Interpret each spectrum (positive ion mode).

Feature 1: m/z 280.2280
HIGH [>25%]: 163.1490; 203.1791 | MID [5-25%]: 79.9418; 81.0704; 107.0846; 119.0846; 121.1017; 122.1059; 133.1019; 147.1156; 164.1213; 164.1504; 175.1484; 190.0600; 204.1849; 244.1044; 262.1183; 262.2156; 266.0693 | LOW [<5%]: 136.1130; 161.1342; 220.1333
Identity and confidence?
Ion formula C17H30NO2+; adduct and structure open. (p = 0.91). Retention 4.4 min.
Peaks: 81.0704 = C6H9+; 107.0846 = C8H11+; 119.0846 = C9H11+; 121.1017 = C9H13+; 133.1019 = C10H13+; 136.1130 = C9H14N+; 163.1490 = C12H19+; 175.1484 = C13H19+; 203.1791 = C15H23+ loss of C2H7NO2; 262.2156 = C17H28NO+ loss of H2O

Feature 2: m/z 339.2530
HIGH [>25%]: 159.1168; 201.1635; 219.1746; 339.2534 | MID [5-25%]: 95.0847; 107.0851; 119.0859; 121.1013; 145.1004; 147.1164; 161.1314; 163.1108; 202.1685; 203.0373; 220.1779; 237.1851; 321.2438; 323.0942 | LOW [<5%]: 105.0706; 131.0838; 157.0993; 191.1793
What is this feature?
Likely formula C20H34O4 ([M+H]+, ion C20H35O4+). (p = 0.92). Retention 4.2 min.
Peaks: 95.0847 = C7H11+; 107.0851 = C8H11+; 119.0859 = C9H11+; 121.1013 = C9H13+; 145.1004 = C11H13+; 147.1164 = C11H15+; 159.1168 = C12H15+; 163.1108 = C11H15O+; 191.1793 = C14H23+; 219.1746 = C15H23O+; 237.1851 = C15H25O2+; 321.2438 = C20H33O3+ loss of H2O; 339.2534 = C20H35O4+ (precursor)

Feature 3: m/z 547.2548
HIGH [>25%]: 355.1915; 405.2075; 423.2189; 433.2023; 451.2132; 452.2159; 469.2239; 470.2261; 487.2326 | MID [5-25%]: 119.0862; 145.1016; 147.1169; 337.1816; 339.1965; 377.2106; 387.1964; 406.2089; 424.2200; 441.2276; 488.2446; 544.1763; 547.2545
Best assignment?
Ion formula C29H39O10+; adduct and structure open. (p = 0.99). Retention 3.7 min.
Peaks: 119.0862 = C9H11+; 145.1016 = C11H13+; 147.1169 = C11H15+; 337.1816 = C22H25O3+; 339.1965 = C22H27O3+; 355.1915 = C22H27O4+; 377.2106 = C25H29O3+; 387.1964 = C26H27O3+; 405.2075 = C26H29O4+; 423.2189 = C26H31O5+; 433.2023 = C27H29O5+; 441.2276 = C26H33O6+; 451.2132 = C27H31O6+ loss of C2H8O4; 469.2239 = C27H33O7+ loss of C2H6O3; 487.2326 = C27H35O8+ loss of C2H4O2; 547.2545 = C29H39O10+ (precursor)

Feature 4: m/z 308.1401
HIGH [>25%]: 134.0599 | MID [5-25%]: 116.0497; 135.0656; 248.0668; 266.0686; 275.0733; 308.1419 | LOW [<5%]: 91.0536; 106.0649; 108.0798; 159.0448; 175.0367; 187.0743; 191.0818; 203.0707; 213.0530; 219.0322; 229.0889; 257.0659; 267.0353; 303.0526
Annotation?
Likely formula C18H17N3O2 ([M+H]+, ion C18H18N3O2+). (p = 0.94). Retention 4.7 min.
Peaks: 116.0497 = C8H6N+; 134.0599 = C8H8NO+; 191.0818 = C10H11N2O2+; 308.1419 = C18H18N3O2+ (precursor)
Structure candidates for C18H17N3O2 [M+H]+, most likely first: 0.36 Anitrazafen, COc1ccc(-c2nnc(C)nc2-c2ccc(OC)cc2)cc1; 0.07 CNc1ccccc1C(=O)NCC(=O)c1c[nH]c2ccccc12 (in silico); 0.57 not listed

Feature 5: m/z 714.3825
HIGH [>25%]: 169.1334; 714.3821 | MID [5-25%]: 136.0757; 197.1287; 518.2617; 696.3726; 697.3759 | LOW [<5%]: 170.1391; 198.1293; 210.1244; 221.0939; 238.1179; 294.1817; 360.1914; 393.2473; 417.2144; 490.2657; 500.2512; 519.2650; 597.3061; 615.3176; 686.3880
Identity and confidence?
Likely formula C35H51N7O9 ([M+H]+, ion C35H52N7O9+). Likely class: Carboxylic acids and derivatives. (p = 0.98). Retention 3.5 min.
Peaks: 136.0757 = C8H10NO+; 169.1334 = C9H17N2O+; 197.1287 = C10H17N2O2+; 210.1244 = C10H16N3O2+; 238.1179 = C11H16N3O3+; 294.1817 = C15H24N3O3+; 417.2144 = C21H29N4O5+; 490.2657 = C24H36N5O6+; 500.2512 = C25H34N5O6+; 518.2617 = C25H36N5O7+; 686.3880 = C34H52N7O8+ loss of CO; 696.3726 = C35H50N7O8+ loss of H2O; 697.3759 = C35H51N7O8+•; 714.3821 = C35H52N7O9+ (precursor)
Structure candidates for C35H51N7O9 [M+H]+, most likely first: 0.21 CC(C)C1NC(=O)C2CCCN2C(=O)C(C(C)C)NC(=O)C2CCCN2C(=O)C(C(C)O)NC(=O)CNC(=O)C(Cc2ccc(O)cc2)NC1=O (in silico); 0.79 not listed

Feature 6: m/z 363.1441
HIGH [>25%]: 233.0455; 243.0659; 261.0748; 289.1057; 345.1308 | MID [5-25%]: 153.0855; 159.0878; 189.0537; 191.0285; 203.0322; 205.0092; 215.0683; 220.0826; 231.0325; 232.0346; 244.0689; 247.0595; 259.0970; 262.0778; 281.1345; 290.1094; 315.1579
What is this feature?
Ion formula C19H23O7+; adduct and structure open. Likely class: Coumarins and derivatives. (p = 0.97). Retention 5.0 min.
Peaks: 189.0537 = C11H9O3+; 233.0455 = C12H9O5+; 243.0659 = C14H11O4+; 247.0595 = C13H11O5+; 259.0970 = C15H15O4+; 261.0748 = C14H13O5+; 289.1057 = C16H17O5+ loss of C3H6O2

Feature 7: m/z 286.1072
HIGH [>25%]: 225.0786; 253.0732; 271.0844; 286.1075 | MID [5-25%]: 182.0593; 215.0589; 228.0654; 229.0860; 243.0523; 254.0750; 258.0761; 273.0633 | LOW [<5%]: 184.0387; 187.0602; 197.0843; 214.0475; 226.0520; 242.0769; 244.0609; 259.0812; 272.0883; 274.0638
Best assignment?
Likely formula C16H15NO4 ([M+H]+, ion C16H16NO4+). (p = 0.97). Retention 4.9 min.
Peaks: 182.0593 = C12H8NO+; 184.0387 = C11H6NO2+; 225.0786 = C14H11NO2+•; 228.0654 = C13H10NO3+ loss of C3H6O; 229.0860 = C14H13O3+ loss of C2H3NO; 243.0523 = C13H9NO4+•; 244.0609 = C13H10NO4+ loss of C3H6; 253.0732 = C15H11NO3+•; 258.0761 = C14H12NO4+ loss of C2H4; 271.0844 = C15H13NO4+•; 286.1075 = C16H16NO4+ (precursor)
Structure candidates for C16H15NO4 [M+H]+, most likely first: 0.12 Arborinine, COc1cc2c(c(O)c1OC)c(=O)c1ccccc1n2C; 0.03 2-hydroxy-1,3-dimethoxy-10-methylacridin-9-one, COc1cc2c(c(OC)c1O)c(=O)c1ccccc1n2C; 0.85 not listed

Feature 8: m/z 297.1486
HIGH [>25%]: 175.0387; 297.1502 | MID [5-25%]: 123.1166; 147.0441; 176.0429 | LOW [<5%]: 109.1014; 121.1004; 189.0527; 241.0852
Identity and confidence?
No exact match. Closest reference: 8-geranylumbelliferone, CC(C)=CCCC(C)=CCc1c(O)ccc2ccc(=O)oc12 ([M+H]+ 299.1642), shifted by -2.0157 (-H2). That gives C19H20O3 ([M+H]+). Reads as two fewer hydrogens (one more ring or double bond). The link is tentative. Retention 4.8 min.
Peaks: 147.0441 = C9H7O2+; 175.0387 = C10H7O3+; 241.0852 = C15H13O3+ loss of C4H8; 297.1502 = C19H21O3+ (precursor)

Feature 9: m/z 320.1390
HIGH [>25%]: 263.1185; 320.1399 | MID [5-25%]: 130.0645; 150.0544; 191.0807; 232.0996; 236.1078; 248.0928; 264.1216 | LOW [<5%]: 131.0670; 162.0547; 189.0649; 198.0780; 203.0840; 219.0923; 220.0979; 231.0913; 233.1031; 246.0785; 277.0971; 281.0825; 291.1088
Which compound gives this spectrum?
Likely formula C19H17N3O2 ([M+H]+, ion C19H18N3O2+). (p = 0.95). Retention 4.1 min.
Peaks: 130.0645 = C9H8N+; 150.0544 = C8H8NO2+; 162.0547 = C9H8NO2+; 191.0807 = C10H11N2O2+; 219.0923 = C15H11N2+; 232.0996 = C16H12N2+•; 236.1078 = C16H14NO+ loss of C3H4N2O; 263.1185 = C17H15N2O+ loss of C2H3NO; 320.1399 = C19H18N3O2+ (precursor)

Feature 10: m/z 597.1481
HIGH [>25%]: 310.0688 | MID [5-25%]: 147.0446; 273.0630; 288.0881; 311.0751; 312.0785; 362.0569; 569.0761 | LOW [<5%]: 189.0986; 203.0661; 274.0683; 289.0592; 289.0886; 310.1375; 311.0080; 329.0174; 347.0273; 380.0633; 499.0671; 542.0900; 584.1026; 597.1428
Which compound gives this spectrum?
Ion formula C30H26N2NaO10+; adduct and structure open. (p = 0.96). Retention 4.2 min.
Peaks: 147.0446 = C9H7O2+; 273.0630 = C15H10N2NaO2+; 288.0881 = C15H14NO5+; 310.0688 = C15H13NNaO5+; 597.1428 = C30H26N2NaO10+ (precursor)

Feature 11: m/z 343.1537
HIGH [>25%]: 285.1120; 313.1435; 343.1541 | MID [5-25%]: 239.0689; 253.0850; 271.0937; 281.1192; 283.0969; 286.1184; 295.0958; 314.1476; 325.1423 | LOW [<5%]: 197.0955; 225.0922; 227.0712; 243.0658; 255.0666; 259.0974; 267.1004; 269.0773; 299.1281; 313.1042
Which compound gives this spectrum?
Ion formula C20H23O5+; adduct and structure open. (p = 1.00). Retention 4.2 min.
Peaks: 197.0955 = C14H13O+; 225.0922 = C15H13O2+; 227.0712 = C14H11O3+; 243.0658 = C14H11O4+; 253.0850 = C16H13O3+ loss of C4H10O2; 255.0666 = C15H11O4+ loss of C5H12O; 259.0974 = C15H15O4+ loss of C5H8O; 267.1004 = C17H15O3+ loss of C3H8O2; 283.0969 = C17H15O4+ loss of C3H8O; 285.1120 = C17H17O4+ loss of C3H6O; 295.0958 = C18H15O4+ loss of C2H8O; 299.1281 = C18H19O4+ loss of C2H4O; 313.1435 = C19H21O4+ loss of CH2O; 325.1423 = C20H21O4+ loss of H2O; 343.1541 = C20H23O5+ (precursor)

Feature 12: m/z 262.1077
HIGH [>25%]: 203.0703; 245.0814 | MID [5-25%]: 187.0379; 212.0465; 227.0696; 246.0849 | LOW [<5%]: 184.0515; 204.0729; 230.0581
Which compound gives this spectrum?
Ion formula C14H16NO4+; adduct and structure open. (p = 1.00). Retention 3.8 min.
Peaks: 203.0703 = C12H11O3+ loss of C2H5NO; 227.0696 = C14H11O3+ loss of H2O + NH3; 245.0814 = C14H13O4+ loss of NH3

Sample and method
Sample origin: Citrus sinensis
Instrument: maXis 4G
Preparation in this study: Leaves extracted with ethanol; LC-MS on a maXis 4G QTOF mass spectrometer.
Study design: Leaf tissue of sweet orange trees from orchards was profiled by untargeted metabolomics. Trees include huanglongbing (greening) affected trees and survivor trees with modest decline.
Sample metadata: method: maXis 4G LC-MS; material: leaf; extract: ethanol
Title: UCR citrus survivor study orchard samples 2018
